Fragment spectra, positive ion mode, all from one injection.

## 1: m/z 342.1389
81.0342 0.173 (C5H5O+)
85.0290 0.829 (C4H5O2+)
97.0290 0.627 (C5H5O2+)
99.0446 0.255 (C5H7O2+)
101.0238 0.048 (C4H5O3+)
109.0287 0.198 (C6H5O2+)
111.0446 0.059 (C6H7O2+)
117.0551 0.091 (C5H9O3+)
123.0447 0.074 (C7H7O2+)
127.0392 1.000 (C6H7O3+)
145.0496 0.707 (C6H9O4+)
162.0765 0.077 (C6H12NO4+)
163.0606 0.062 (C6H11O5+)
165.0549 0.075 (C9H9O3+)
169.0500 0.050 (C8H9O4+)
181.0501 0.057 (C9H9O4+)
211.0604 0.081 (C10H11O5+)
223.0596 0.063 (C11H11O5+)
225.0762 0.064 (C11H13O5+)
229.0705 0.083 (C10H13O6+)
241.0710 0.307 (C11H13O6+)
243.0863 0.058 (C11H15O6+ loss of CH9NO4)
253.0709 0.114 (C12H13O6+ loss of H11NO4)
254.1609 0.042 (C10H24NO6+ loss of C2O4)
271.0813 0.374 (C12H15O7+ loss of H9NO3)
289.0911 0.311 (C12H17O8+ loss of 2 H2O + NH3)
307.1032 0.065 (C12H19O9+ loss of H2O + NH3)
324.2141 0.048
ID: Likely formula C12H20O10 ([M+NH4]+, ion C12H24NO10+). It comes off at 1.0 min.

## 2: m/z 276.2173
81.0341 0.025 (C5H5O+)
81.0706 0.070 (C6H9+)
85.0290 0.020 (C4H5O2+)
86.0604 0.018 (C4H8NO+)
95.0860 0.030 (C7H11+)
100.0760 0.054 (C5H10NO+)
101.0604 0.103 (C5H9O2+)
104.1076 0.068 (C5H14NO+)
112.0762 0.019 (C6H10NO+)
118.0865 0.054 (C5H12NO2+)
123.1169 0.038 (C9H15+)
130.0864 0.043 (C6H12NO2+)
133.0311 0.018
138.0919 0.032 (C8H12NO+)
141.1275 0.063 (C9H17O+)
158.1542 0.033 (C9H20NO+)
174.1122 0.081 (C8H16NO3+)
181.0870 0.019
184.1324 0.021
191.1059 0.018
223.1329 0.034
226.1444 0.035
228.1958 0.025 (C13H26NO2+ loss of CH4O2)
240.1961 0.059 (C14H26NO2+ loss of 2 H2O)
258.1337 0.044
258.1722 0.031
258.2065 0.318 (C14H28NO3+ loss of H2O)
276.2169 1.000 (C14H30NO4+ (precursor))
ID: Best ion formula, uncertain: C14H30NO4+. This ion alone may not settle the call. It comes off at 1.0 min.

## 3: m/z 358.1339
81.0340 0.124 (C5H5O+)
85.0290 0.956 (C4H5O2+)
97.0290 0.576 (C5H5O2+)
99.0446 0.116 (C5H7O2+)
101.0236 0.077 (C4H5O3+)
109.0286 0.213 (C6H5O2+)
113.0238 0.075 (C5H5O3+)
114.0554 0.093
115.0391 0.122 (C5H7O3+)
116.0712 0.097
125.0236 0.121 (C6H5O3+)
127.0392 1.000 (C6H7O3+)
139.0391 0.068 (C7H7O3+)
143.0338 0.157 (C6H7O4+)
145.0496 0.562 (C6H9O4+)
151.0391 0.084 (C8H7O3+)
155.0339 0.060 (C7H7O4+)
161.0444 0.066 (C6H9O5+)
197.0439 0.063 (C9H9O5+)
223.0598 0.066 (C11H11O5+)
239.0548 0.074 (C11H11O6+)
241.0711 0.110 (C11H13O6+)
243.1343 0.089
245.0659 0.062 (C10H13O7+)
269.0664 0.262 (C12H13O7+ loss of H11NO4)
287.0761 0.415 (C12H15O8+ loss of H9NO3)
305.0873 0.243 (C12H17O9+ loss of 2 H2O + NH3)
323.0974 0.087 (C12H19O10+ loss of H2O + NH3)
ID: Likely formula C12H20O11 ([M+NH4]+, ion C12H24NO11+). It comes off at 1.0 min.

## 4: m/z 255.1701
84.0070 0.013 (C3H2NO2+)
130.9627 0.014
180.9027 0.015
189.9763 0.012
191.1542 0.038 (C12H19N2+ loss of CH2O2 + H2O)
219.1491 0.211 (C13H19N2O+ loss of 2 H2O)
237.1598 0.210 (C13H21N2O2+ loss of H2O)
255.1703 1.000 (C13H23N2O3+ (precursor))
ID: Likely formula C13H22N2O3 ([M+H]+, ion C13H23N2O3+). It comes off at 3.9 min.
Candidates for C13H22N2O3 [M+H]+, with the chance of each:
  O=C(O)CCCCCCCCC(O)c1cnc[nH]1 (in silico) 11%
  something else 89%

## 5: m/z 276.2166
81.0707 0.100 (C6H9+)
95.0859 0.023 (C7H11+)
100.0761 0.063 (C5H10NO+)
101.0602 0.105 (C5H9O2+)
118.0866 0.069 (C5H12NO2+)
123.1172 0.026 (C9H15+)
126.0918 0.014
128.1434 0.018 (C8H18N+)
138.0916 0.032 (C8H12NO+)
140.1435 0.016
141.1276 0.066 (C9H17O+)
158.1539 0.056 (C9H20NO+)
174.1128 0.097 (C8H16NO3+)
182.1543 0.019 (C11H20NO+ loss of C3H10O3)
184.1329 0.022
222.1849 0.023 (C14H24NO+ loss of 3 H2O)
226.1432 0.031
240.1958 0.062 (C14H26NO2+ loss of 2 H2O)
241.1053 0.020
258.2066 0.441 (C14H28NO3+ loss of H2O)
276.2169 1.000 (C14H30NO4+ (precursor))
ID: Likely formula C14H29NO4 ([M+H]+, ion C14H30NO4+). It comes off at 4.3 min.

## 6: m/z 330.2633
81.0705 0.016 (C6H9+)
82.0376 0.010
84.9371 0.010
86.0968 0.028 (C5H12N+)
95.0856 0.018 (C7H11+)
98.0038 0.010
107.0858 0.017 (C8H11+)
130.1228 0.017 (C7H16NO+)
133.1008 0.016 (C10H13+)
142.8824 0.012
149.1321 0.029 (C11H17+)
151.1120 0.010
184.1335 0.012 (C10H18NO2+)
210.1493 0.010
220.8201 0.010
268.2264 0.027 (C16H30NO2+ loss of C2H6O2)
276.2284 0.010
294.2423 0.247 (C18H32NO2+ loss of 2 H2O)
308.9034 0.012
312.2527 0.190 (C18H34NO3+ loss of H2O)
330.2635 1.000 (C18H36NO4+ (precursor))
ID: Likely formula C18H35NO4 ([M+H]+, ion C18H36NO4+). It comes off at 4.7 min.

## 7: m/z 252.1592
149.0835 0.032
181.1224 0.017
206.1540 0.534 (C13H20NO+ loss of CH2O2)
234.1488 0.526 (C14H20NO2+ loss of H2O)
252.1595 1.000 (C14H22NO3+ (precursor))
ID: Likely formula C14H21NO3 ([M+H]+, ion C14H22NO3+). It comes off at 4.8 min.
Candidates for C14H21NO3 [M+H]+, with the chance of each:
  CC(C)CC(NCCc1ccc(O)cc1)C(=O)O 10%
  8-(5-hydroxy-6-methyl-2-pyridinyl)octanoic acid, Cc1nc(CCCCCCCC(=O)O)ccc1O 6%
  2-[(2-hydroxy-2-phenylethyl)amino]-4-methylpentanoic acid, CC(C)CC(NCC(O)c1ccccc1)C(=O)O 5%
  something else 79%

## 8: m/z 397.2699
177.1389 0.040 (C11H17N2+)
223.1446 0.031 (C12H19N2O2+)
305.6926 0.023
305.7252 0.021
343.2398 0.050 (C21H31N2O2+ loss of 3 H2O)
361.2489 0.252 (C21H33N2O3+ loss of 2 H2O)
379.2594 0.536 (C21H35N2O4+ loss of H2O)
397.2699 1.000 (C21H37N2O5+ (precursor))
ID: The ion is C21H37N2O5+. It comes off at 5.2 min.

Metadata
Sample origin: Mus musculus
Acquired on: Q Exactive
Extract: methanol-water (4:1)
Health: healthy
Method: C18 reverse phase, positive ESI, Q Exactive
Material: feces
Study: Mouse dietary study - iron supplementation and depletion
Tags: Dietary study, iron, metals
